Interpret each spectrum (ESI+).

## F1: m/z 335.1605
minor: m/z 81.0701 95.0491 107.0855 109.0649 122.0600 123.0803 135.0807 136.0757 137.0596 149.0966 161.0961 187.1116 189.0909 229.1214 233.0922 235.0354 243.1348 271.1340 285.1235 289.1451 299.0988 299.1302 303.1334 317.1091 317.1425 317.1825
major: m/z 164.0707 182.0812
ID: The ion is C17H23N2O5+. Estimated probability 0.97. Retention 5.0 min.
Candidates for C17H22N2O5 [M+H]+, with the chance of each: CC(=O)c1c(C)[nH]c(C(=O)N2CC3COCCC3(C(=O)O)C2)c1C (0.34) | other (0.66)
Peak assignments: 182.0812 C9H12NO3+ | 164.0707 C9H10NO2+ | 136.0757 C8H10NO+ | 122.0600 C7H8NO+

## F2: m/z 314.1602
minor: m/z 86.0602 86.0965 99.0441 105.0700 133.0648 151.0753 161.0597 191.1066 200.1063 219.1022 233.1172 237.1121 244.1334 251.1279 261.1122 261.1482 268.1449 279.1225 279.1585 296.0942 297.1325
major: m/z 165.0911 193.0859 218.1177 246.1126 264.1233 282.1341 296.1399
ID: The ion is C15H24NO6+. Estimated probability 0.99. Retention 4.9 min.
Peak assignments: 297.1325 C15H21O6+ (loss of NH3) | 282.1341 C14H20NO5+ (loss of CH4O) | 279.1225 C15H19O5+ (loss of H2O + NH3) | 264.1233 C14H18NO4+ (loss of CH6O2) | 261.1122 C15H17O4+ (loss of 2 H2O + NH3) | 251.1279 C14H19O4+ (loss of CH5NO2) | 246.1126 C14H16NO3+ (loss of CH8O3) | 237.1121 C13H17O4+ (loss of C2H7NO2) | 233.1172 C14H17O3+ (loss of CH7NO3) | 219.1022 C13H15O3+ (loss of C2H9NO3) | 218.1177 C13H16NO2+ (loss of C2H8O4) | 200.1063 C13H14NO+ | 193.0859 C11H13O3+ | 191.1066 C12H15O2+ | 165.0911 C10H13O2+ | 161.0597 C10H9O2+ | 151.0753 C9H11O2+ | 133.0648 C9H9O+ | 105.0700 C8H9+ | 99.0441 C5H7O2+ | 86.0965 C5H12N+ | 86.0602 C4H8NO+

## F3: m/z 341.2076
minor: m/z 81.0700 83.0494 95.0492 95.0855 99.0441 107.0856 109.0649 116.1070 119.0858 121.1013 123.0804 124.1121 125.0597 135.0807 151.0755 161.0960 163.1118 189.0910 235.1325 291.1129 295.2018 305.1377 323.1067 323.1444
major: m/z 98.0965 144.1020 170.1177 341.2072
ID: Perindoprilat, CCCC(NC(C)C(=O)N1C(C(=O)O)CC2CCCCC21)C(=O)O or a close isomer (C17H28N2O5, [M+H]+). Likely class: Carboxylic acids and derivatives. Estimated probability 0.92. Retention 4.9 min.
Candidates for C17H28N2O5 [M+H]+, with the chance of each: Perindoprilat, CCCC(NC(C)C(=O)N1C(C(=O)O)CC2CCCCC21)C(=O)O (0.92) | other (0.08)
Peak assignments: 341.2072 precursor | 295.2018 C16H27N2O3+ (loss of CH2O2) | 235.1325 C14H19O3+ | 170.1177 C9H16NO2+ | 163.1118 C11H15O+ | 161.0960 C11H13O+ | 151.0755 C9H11O2+ | 144.1020 C7H14NO2+ | 135.0807 C9H11O+ | 125.0597 C7H9O2+ | 124.1121 C8H14N+ | 123.0804 C8H11O+ | 119.0858 C9H11+ | 116.1070 C6H14NO+ | 109.0649 C7H9O+ | 107.0856 C8H11+ | 99.0441 C5H7O2+ | 98.0965 C6H12N+ | 95.0855 C7H11+ | 95.0492 C6H7O+ | 83.0494 C5H7O+ | 81.0700 C6H9+

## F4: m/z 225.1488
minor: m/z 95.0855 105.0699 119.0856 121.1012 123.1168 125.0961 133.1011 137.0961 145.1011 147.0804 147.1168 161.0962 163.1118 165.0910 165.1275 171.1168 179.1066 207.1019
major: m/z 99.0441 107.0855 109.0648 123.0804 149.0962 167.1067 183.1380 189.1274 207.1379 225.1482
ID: Ion C13H21O3+, likely [M+H]+ of C13H20O3; structure open. Estimated probability 0.81. Retention 5.1 min.
Peak assignments: 225.1482 precursor | 207.1379 C13H19O2+ (loss of H2O) | 189.1274 C13H17O+ (loss of 2 H2O) | 183.1380 C11H19O2+ (loss of C2H2O) | 179.1066 C11H15O2+ (loss of C2H6O) | 171.1168 C13H15+ (loss of 3 H2O) | 167.1067 C10H15O2+ (loss of C3H6O) | 165.1275 C11H17O+ (loss of C2H4O2) | 165.0910 C10H13O2+ (loss of C3H8O) | 163.1118 C11H15O+ (loss of C2H6O2) | 161.0962 C11H13O+ (loss of C2H8O2) | 149.0962 C10H13O+ (loss of C3H8O2) | 147.1168 C11H15+ (loss of C2H6O3) | 147.0804 C10H11O+ (loss of C3H10O2) | 145.1011 C11H13+ (loss of C2H8O3) | 137.0961 C9H13O+ (loss of C4H8O2) | 125.0961 C8H13O+ | 123.1168 C9H15+ | 123.0804 C8H11O+ | 119.0856 C9H11+ | 109.0648 C7H9O+ | 107.0855 C8H11+ | 105.0699 C8H9+ | 99.0441 C5H7O2+ | 95.0855 C7H11+

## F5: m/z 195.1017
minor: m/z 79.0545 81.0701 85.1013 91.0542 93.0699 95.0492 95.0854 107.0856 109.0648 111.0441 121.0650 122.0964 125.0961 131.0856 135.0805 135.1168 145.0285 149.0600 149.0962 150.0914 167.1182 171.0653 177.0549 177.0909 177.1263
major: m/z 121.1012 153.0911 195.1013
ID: The ion is C11H15O3+. Estimated probability 1.00. Retention 4.8 min.
Peak assignments: 195.1013 precursor | 177.0909 C11H13O2+ (loss of H2O) | 153.0911 C9H13O2+ (loss of C2H2O) | 149.0962 C10H13O+ (loss of CH2O2) | 149.0600 C9H9O2+ (loss of C2H6O) | 135.0805 C9H11O+ (loss of C2H4O2) | 131.0856 C10H11+ (loss of CH2O2 + H2O) | 125.0961 C8H13O+ (loss of C3H2O2) | 121.0650 C8H9O+ (loss of C3H6O2) | 111.0441 C6H7O2+ (loss of C5H8O) | 109.0648 C7H9O+ (loss of C4H6O2) | 107.0856 C8H11+ (loss of C3H4O3) | 95.0854 C7H11+ | 95.0492 C6H7O+ | 93.0699 C7H9+ | 91.0542 C7H7+ | 81.0701 C6H9+ | 79.0545 C6H7+

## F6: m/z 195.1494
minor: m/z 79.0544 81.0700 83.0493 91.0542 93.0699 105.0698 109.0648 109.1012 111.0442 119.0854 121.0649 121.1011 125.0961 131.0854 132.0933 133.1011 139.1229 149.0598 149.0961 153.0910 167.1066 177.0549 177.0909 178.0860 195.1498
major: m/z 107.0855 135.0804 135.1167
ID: The ion is C11H19N2O+. Estimated probability 1.00. Retention 4.9 min.
Peak assignments: 195.1498 precursor | 149.0961 C10H13O+ (loss of CH6N2) | 135.1167 C10H15+ (loss of CH4N2O) | 135.0804 C9H11O+ (loss of C2H8N2) | 107.0855 C8H11+ (loss of C3H8N2O) | 93.0699 C7H9+ | 79.0544 C6H7+

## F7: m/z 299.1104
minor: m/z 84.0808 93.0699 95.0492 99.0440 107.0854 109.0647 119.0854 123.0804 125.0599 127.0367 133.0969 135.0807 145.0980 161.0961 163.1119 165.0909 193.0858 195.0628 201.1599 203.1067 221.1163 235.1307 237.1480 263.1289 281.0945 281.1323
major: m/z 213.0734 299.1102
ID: Ion C12H20NaO7+, likely [M+Na]+ of C12H20O7; structure open. Estimated probability 0.96. Retention 5.0 min.
Candidates for C12H20O7 [M+Na]+, with the chance of each: 3R-[3R-(3R-Hydroxybutyryloxy)-butyryloxy)buteric acid, CC(O)CC(=O)OC(C)CC(=O)OC(C)CC(=O)O (0.49) | other (0.51)
Peak assignments: 299.1102 precursor | 213.0734 C8H14NaO5+ (loss of C4H6O2) | 195.0628 C8H12NaO4+ | 193.0858 C11H13O3+ | 165.0909 C10H13O2+ | 163.1119 C11H15O+ | 161.0961 C11H13O+ | 135.0807 C9H11O+ | 127.0367 C4H8NaO3+ | 125.0599 C7H9O2+ | 123.0804 C8H11O+ | 119.0854 C9H11+ | 109.0647 C7H9O+ | 107.0854 C8H11+ | 99.0440 C5H7O2+ | 95.0492 C6H7O+ | 93.0699 C7H9+

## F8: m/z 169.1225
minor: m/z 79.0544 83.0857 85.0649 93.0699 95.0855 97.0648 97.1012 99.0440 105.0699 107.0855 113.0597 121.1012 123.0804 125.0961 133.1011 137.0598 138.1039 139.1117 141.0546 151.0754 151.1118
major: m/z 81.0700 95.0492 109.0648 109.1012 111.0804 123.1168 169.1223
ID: The ion is C10H17O2+. Estimated probability 1.00. Retention 4.9 min.
Peak assignments: 169.1223 precursor | 151.1118 C10H15O+ (loss of H2O) | 139.1117 C9H15O+ (loss of CH2O) | 125.0961 C8H13O+ (loss of C2H4O) | 123.1168 C9H15+ (loss of CH2O2) | 123.0804 C8H11O+ (loss of C2H6O) | 113.0597 C6H9O2+ (loss of C4H8) | 111.0804 C7H11O+ (loss of C3H6O) | 109.1012 C8H13+ (loss of C2H4O2) | 109.0648 C7H9O+ (loss of C3H8O) | 107.0855 C8H11+ (loss of C2H6O2) | 105.0699 C8H9+ (loss of C2H8O2) | 99.0440 C5H7O2+ (loss of C5H10) | 97.1012 C7H13+ (loss of C3H4O2) | 97.0648 C6H9O+ (loss of C4H8O) | 95.0855 C7H11+ (loss of C3H6O2) | 95.0492 C6H7O+ (loss of C4H10O) | 93.0699 C7H9+ (loss of C3H8O2) | 85.0649 C5H9O+ (loss of C5H8O) | 83.0857 C6H11+ (loss of C4H6O2) | 81.0700 C6H9+ (loss of C4H8O2) | 79.0544 C6H7+ (loss of C4H10O2)

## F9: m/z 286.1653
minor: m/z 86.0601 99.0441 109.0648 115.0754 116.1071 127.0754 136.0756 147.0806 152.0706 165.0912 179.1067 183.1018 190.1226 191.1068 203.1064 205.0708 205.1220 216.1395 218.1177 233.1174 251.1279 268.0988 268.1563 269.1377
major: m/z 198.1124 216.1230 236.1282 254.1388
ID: The ion is C14H24NO5+. Estimated probability 1.00. Retention 4.9 min.
Peak assignments: 269.1377 C14H21O5+ (loss of NH3) | 254.1388 C13H20NO4+ (loss of CH4O) | 251.1279 C14H19O4+ (loss of H2O + NH3) | 236.1282 C13H18NO3+ (loss of CH6O2) | 233.1174 C14H17O3+ (loss of 2 H2O + NH3) | 218.1177 C13H16NO2+ (loss of CH8O3) | 216.1230 C10H18NO4+ (loss of C4H6O) | 205.1220 C13H17O2+ (loss of CH7NO3) | 203.1064 C13H15O2+ (loss of CH9NO3) | 198.1124 C10H16NO3+ (loss of C4H8O2) | 190.1226 C12H16NO+ (loss of C2H8O4) | 183.1018 C10H15O3+ | 179.1067 C11H15O2+ | 165.0912 C10H13O2+ | 152.0706 C8H10NO2+ | 147.0806 C10H11O+ | 136.0756 C8H10NO+ | 115.0754 C6H11O2+ | 109.0648 C7H9O+ | 99.0441 C5H7O2+ | 86.0601 C4H8NO+

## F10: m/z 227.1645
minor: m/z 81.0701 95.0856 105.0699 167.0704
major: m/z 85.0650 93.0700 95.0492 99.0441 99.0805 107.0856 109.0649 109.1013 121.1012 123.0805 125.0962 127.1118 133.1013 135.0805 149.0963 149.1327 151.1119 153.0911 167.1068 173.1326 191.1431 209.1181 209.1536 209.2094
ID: Ion C13H23O3+, likely [M+H]+ of C13H22O3; structure open. Estimated probability 0.87. Retention 4.9 min.
Candidates for C13H22O3 [M+H]+, with the chance of each: 6,6-dimethyl-2,5,10-undecanetrione, CC(=O)CCCC(C)(C)C(=O)CCC(C)=O (0.19) | other (0.81)
Peak assignments: 209.1536 C13H21O2+ (loss of H2O) | 191.1431 C13H19O+ (loss of 2 H2O) | 173.1326 C13H17+ (loss of 3 H2O) | 167.1068 C10H15O2+ (loss of C3H8O) | 153.0911 C9H13O2+ (loss of C4H10O) | 151.1119 C10H15O+ (loss of C3H8O2) | 149.1327 C11H17+ (loss of C2H6O3) | 149.0963 C10H13O+ (loss of C3H10O2) | 127.1118 C8H15O+ | 125.0962 C8H13O+ | 123.0805 C8H11O+ | 109.1013 C8H13+ | 109.0649 C7H9O+ | 107.0856 C8H11+ | 105.0699 C8H9+ | 99.0805 C6H11O+ | 99.0441 C5H7O2+ | 95.0856 C7H11+ | 95.0492 C6H7O+ | 93.0700 C7H9+ | 85.0650 C5H9O+ | 81.0701 C6H9+

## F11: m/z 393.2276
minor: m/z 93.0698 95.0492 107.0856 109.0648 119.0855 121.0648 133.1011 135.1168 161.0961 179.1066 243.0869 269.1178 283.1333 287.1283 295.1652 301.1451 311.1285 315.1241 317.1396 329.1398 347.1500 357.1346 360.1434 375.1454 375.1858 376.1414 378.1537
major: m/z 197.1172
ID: The ion is C22H33O6+. Estimated probability 0.99. Retention 5.0 min.
Peak assignments: 243.0869 C11H15O6+ | 197.1172 C11H17O3+ | 179.1066 C11H15O2+ | 161.0961 C11H13O+ | 135.1168 C10H15+ | 107.0856 C8H11+

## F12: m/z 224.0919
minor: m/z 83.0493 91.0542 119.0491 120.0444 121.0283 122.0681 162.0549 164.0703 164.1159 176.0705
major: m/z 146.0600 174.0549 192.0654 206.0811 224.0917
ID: Ion C11H14NO4+, likely [M+H]+ of C11H13NO4; structure open. Estimated probability 0.95. Retention 4.8 min.
Candidates for C11H13NO4 [M+H]+, with the chance of each: COC(=O)C1=CNC2OCC3(O)C=CC1C23 (0.23) | COC(=O)C(CO)N=Cc1ccc(O)cc1 (0.09) | COC(=O)C(CO)N=Cc1ccccc1O (0.05) | other (0.63)
Peak assignments: 224.0917 precursor | 206.0811 C11H12NO3+ (loss of H2O) | 192.0654 C10H10NO3+ (loss of CH4O) | 176.0705 C10H10NO2+ (loss of CH4O2) | 174.0549 C10H8NO2+ (loss of CH6O2) | 162.0549 C9H8NO2+ (loss of C2H6O2) | 146.0600 C9H8NO+ (loss of C2H6O3) | 121.0283 C7H5O2+ | 119.0491 C8H7O+

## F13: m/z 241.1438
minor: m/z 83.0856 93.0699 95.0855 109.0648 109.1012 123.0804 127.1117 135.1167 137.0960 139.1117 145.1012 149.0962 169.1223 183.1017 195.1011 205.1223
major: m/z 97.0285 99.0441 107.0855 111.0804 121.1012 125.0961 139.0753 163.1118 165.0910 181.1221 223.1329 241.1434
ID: Ion C13H21O4+, likely [M+H]+ of C13H20O4; structure open. Estimated probability 0.95. Retention 5.0 min.
Peak assignments: 241.1434 precursor | 223.1329 C13H19O3+ (loss of H2O) | 205.1223 C13H17O2+ (loss of 2 H2O) | 195.1011 C11H15O3+ (loss of C2H6O) | 183.1017 C10H15O3+ (loss of C3H6O) | 181.1221 C11H17O2+ (loss of C2H4O2) | 169.1223 C10H17O2+ (loss of C3H4O2) | 165.0910 C10H13O2+ (loss of C3H8O2) | 163.1118 C11H15O+ (loss of C2H6O3) | 149.0962 C10H13O+ (loss of C3H8O3) | 145.1012 C11H13+ (loss of C2H8O4) | 139.1117 C9H15O+ | 139.0753 C8H11O2+ | 137.0960 C9H13O+ | 135.1167 C10H15+ | 127.1117 C8H15O+ | 125.0961 C8H13O+ | 123.0804 C8H11O+ | 111.0804 C7H11O+ | 109.1012 C8H13+ | 109.0648 C7H9O+ | 107.0855 C8H11+ | 99.0441 C5H7O2+ | 97.0285 C5H5O2+ | 95.0855 C7H11+ | 93.0699 C7H9+ | 83.0856 C6H11+

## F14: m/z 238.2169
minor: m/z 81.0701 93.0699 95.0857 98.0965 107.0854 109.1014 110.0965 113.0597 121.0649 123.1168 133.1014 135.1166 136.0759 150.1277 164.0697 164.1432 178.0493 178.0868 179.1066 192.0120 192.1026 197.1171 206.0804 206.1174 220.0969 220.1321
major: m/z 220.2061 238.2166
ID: Ion C15H28NO+, likely [M+H]+ of C15H27NO; structure open. Estimated probability 0.82. Retention 4.9 min.
Peak assignments: 238.2166 precursor | 220.2061 C15H26N+ (loss of H2O) | 123.1168 C9H15+ | 110.0965 C7H12N+ | 98.0965 C6H12N+ | 81.0701 C6H9+

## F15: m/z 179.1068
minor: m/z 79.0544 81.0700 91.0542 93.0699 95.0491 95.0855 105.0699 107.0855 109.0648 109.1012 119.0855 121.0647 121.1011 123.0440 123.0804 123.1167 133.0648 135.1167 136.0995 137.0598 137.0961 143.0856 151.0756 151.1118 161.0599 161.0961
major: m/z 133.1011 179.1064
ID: The ion is C11H15O2+. May be an in-source fragment. Estimated probability 1.00. Retention 5.0 min.
Peak assignments: 179.1064 precursor | 161.0961 C11H13O+ (loss of H2O) | 151.1118 C10H15O+ (loss of CO) | 151.0756 C9H11O2+ (loss of C2H4) | 143.0856 C11H11+ (loss of 2 H2O) | 137.0961 C9H13O+ (loss of C2H2O) | 137.0598 C8H9O2+ (loss of C3H6) | 135.1167 C10H15+ (loss of CO2) | 133.0648 C9H9O+ (loss of C2H6O) | 123.1167 C9H15+ (loss of C2O2) | 123.0804 C8H11O+ (loss of C3H4O) | 123.0440 C7H7O2+ (loss of C4H8) | 121.0647 C8H9O+ (loss of C3H6O) | 119.0855 C9H11+ (loss of C2H4O2) | 109.1012 C8H13+ (loss of C3H2O2) | 109.0648 C7H9O+ (loss of C4H6O) | 107.0855 C8H11+ (loss of C3H4O2) | 105.0699 C8H9+ (loss of C3H6O2) | 95.0855 C7H11+ (loss of C4H4O2) | 95.0491 C6H7O+ (loss of C5H8O) | 93.0699 C7H9+ (loss of C4H6O2) | 91.0542 C7H7+ (loss of C4H8O2) | 81.0700 C6H9+ (loss of C5H6O2) | 79.0544 C6H7+

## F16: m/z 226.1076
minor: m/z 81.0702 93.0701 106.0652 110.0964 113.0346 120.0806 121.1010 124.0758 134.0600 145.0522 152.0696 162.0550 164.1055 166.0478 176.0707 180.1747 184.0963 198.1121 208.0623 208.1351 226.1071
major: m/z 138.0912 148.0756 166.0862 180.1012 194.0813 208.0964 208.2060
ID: Ion C11H16NO4+, likely [M+H]+ of C11H15NO4; structure open. Estimated probability 0.82. Retention 4.8 min.
Peak assignments: 226.1071 precursor | 208.0964 C11H14NO3+ (loss of H2O) | 198.1121 C10H16NO3+ (loss of CO) | 194.0813 C10H12NO3+ (loss of CH4O) | 184.0963 C9H14NO3+ (loss of C2H2O) | 180.1012 C10H14NO2+ (loss of CH2O2) | 176.0707 C10H10NO2+ (loss of CH6O2) | 166.0862 C9H12NO2+ (loss of C2H4O2) | 162.0550 C9H8NO2+ (loss of C2H8O2) | 152.0696 C8H10NO2+ (loss of C3H6O2) | 148.0756 C9H10NO+ (loss of C2H6O3) | 138.0912 C8H12NO+ (loss of C3H4O3) | 134.0600 C8H8NO+ (loss of C3H8O3) | 124.0758 C7H10NO+ | 110.0964 C7H12N+ | 106.0652 C7H8N+ | 81.0702 C6H9+

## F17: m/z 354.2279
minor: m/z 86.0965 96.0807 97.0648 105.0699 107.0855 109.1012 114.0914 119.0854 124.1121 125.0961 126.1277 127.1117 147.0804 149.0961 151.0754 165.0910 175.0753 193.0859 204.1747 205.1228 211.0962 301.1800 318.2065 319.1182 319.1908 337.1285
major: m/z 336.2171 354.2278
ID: Ion C19H32NO5+, likely [M+H]+ of C19H31NO5; structure open. Estimated probability 0.96. Retention 4.8 min.
Peak assignments: 354.2278 precursor | 336.2171 C19H30NO4+ (loss of H2O) | 318.2065 C19H28NO3+ (loss of 2 H2O) | 211.0962 C11H15O4+ | 193.0859 C11H13O3+ | 175.0753 C11H11O2+ | 165.0910 C10H13O2+ | 149.0961 C10H13O+ | 147.0804 C10H11O+ | 127.1117 C8H15O+ | 126.1277 C8H16N+ | 125.0961 C8H13O+ | 124.1121 C8H14N+ | 114.0914 C6H12NO+ | 96.0807 C6H10N+

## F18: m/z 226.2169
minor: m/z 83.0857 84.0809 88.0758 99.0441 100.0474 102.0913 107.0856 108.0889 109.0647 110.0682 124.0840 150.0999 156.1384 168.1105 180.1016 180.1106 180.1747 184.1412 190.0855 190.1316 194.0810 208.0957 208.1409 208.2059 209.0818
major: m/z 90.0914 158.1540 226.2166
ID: The ion is C14H28NO+. Estimated probability 0.99. Retention 5.0 min.
Peak assignments: 226.2166 precursor | 208.2059 C14H26N+ (loss of H2O) | 158.1540 C9H20NO+ (loss of C5H8) | 156.1384 C9H18NO+ (loss of C5H10) | 102.0913 C5H12NO+ | 90.0914 C4H12NO+ | 84.0809 C5H10N+

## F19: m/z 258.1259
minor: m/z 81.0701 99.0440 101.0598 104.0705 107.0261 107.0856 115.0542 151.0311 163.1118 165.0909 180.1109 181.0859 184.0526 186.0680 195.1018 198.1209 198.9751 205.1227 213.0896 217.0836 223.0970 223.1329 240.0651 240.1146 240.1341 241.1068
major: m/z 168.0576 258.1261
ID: Ion C13H21ClNO2+, likely [M+H]+ of C13H20ClNO2; structure open. Likely class: Benzene and substituted derivatives. Estimated probability 0.93. Retention 5.0 min.
Candidates for C13H20ClNO2 [M+H]+, with the chance of each: CC(NC(C)(C)CO)C(O)c1ccc(Cl)cc1 (0.14) | CC(NC(C)(C)CO)C(O)c1cccc(Cl)c1 (0.13) | other (0.73)
Peak assignments: 258.1261 precursor | 240.1146 C13H19ClNO+ (loss of H2O) | 186.0680 C9H13ClNO+ (loss of C4H8O) | 168.0576 C9H11ClN+ (loss of C4H10O2)

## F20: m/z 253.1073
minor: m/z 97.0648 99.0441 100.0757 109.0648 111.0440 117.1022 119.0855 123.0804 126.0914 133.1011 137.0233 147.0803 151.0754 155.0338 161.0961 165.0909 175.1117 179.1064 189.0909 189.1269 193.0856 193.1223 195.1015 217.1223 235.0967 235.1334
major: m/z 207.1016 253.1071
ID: Ion C13H17O5+, likely [M+H]+ of C13H16O5; structure open. Estimated probability 0.85. Retention 4.8 min.
Peak assignments: 253.1071 precursor | 235.0967 C13H15O4+ (loss of H2O) | 207.1016 C12H15O3+ (loss of CH2O2) | 195.1015 C11H15O3+ (loss of C2H2O2) | 189.0909 C12H13O2+ (loss of CH2O2 + H2O) | 179.1064 C11H15O2+ (loss of C2H2O3) | 165.0909 C10H13O2+ (loss of C3H4O3) | 161.0961 C11H13O+ (loss of C2H4O4) | 155.0338 C7H7O4+ (loss of C6H10O) | 137.0233 C7H5O3+ | 97.0648 C6H9O+

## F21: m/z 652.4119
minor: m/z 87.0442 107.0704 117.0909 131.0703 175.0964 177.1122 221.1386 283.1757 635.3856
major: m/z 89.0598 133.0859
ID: Formula C28H58O15, ion [M+NH4]+. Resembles HO-PEG14-OH (OCCOCCOCCOCCOCCOCCOCCOCCOCCOCCOCCOCCOCCOCCO) but not peak for peak; possibly an isomer. Retention 4.8 min.
Peak assignments: 635.3856 C28H59O15+ (loss of NH3) | 221.1386 C10H21O5+ | 177.1122 C8H17O4+ | 175.0964 C8H15O4+ | 131.0703 C6H11O3+ | 117.0909 C6H13O2+ | 89.0598 C4H9O2+ | 87.0442 C4H7O2+

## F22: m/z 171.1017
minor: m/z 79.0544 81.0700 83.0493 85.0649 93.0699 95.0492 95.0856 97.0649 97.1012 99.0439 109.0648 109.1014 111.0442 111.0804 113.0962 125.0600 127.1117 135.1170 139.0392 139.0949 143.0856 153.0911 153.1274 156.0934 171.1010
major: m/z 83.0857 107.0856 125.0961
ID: The ion is C9H15O3+. Likely class: Lactones. Estimated probability 1.00. Retention 5.0 min.
Peak assignments: 171.1010 precursor | 153.0911 C9H13O2+ (loss of H2O) | 127.1117 C8H15O+ (loss of CO2) | 125.0961 C8H13O+ (loss of CH2O2) | 113.0962 C7H13O+ (loss of C2H2O2) | 111.0804 C7H11O+ (loss of C2H4O2) | 111.0442 C6H7O2+ (loss of C3H8O) | 109.1014 C8H13+ (loss of CH2O3) | 107.0856 C8H11+ (loss of CH2O2 + H2O) | 97.0649 C6H9O+ (loss of C3H6O2) | 95.0856 C7H11+ (loss of C2H4O3) | 95.0492 C6H7O+ (loss of C3H8O2) | 93.0699 C7H9+ (loss of C2H6O3) | 85.0649 C5H9O+ (loss of C4H6O2) | 83.0857 C6H11+ (loss of C3H4O3) | 83.0493 C5H7O+ (loss of C4H8O2) | 81.0700 C6H9+ (loss of C3H6O3) | 79.0544 C6H7+ (loss of C3H8O3)

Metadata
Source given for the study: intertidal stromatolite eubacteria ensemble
MS platform: Q Exactive
Study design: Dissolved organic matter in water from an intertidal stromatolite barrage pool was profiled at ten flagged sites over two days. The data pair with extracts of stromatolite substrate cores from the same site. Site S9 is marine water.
Material: pool water (dissolved organic matter)
Extract: methanol (100%)
Method: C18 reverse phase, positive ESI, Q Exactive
Setting: stromatolite barrage pool
Site: S8
Project: South African (Nov 2018) stromatolites Dissolved Organic Matter analysis of Schoenmakerskop barrage pool
MassIVE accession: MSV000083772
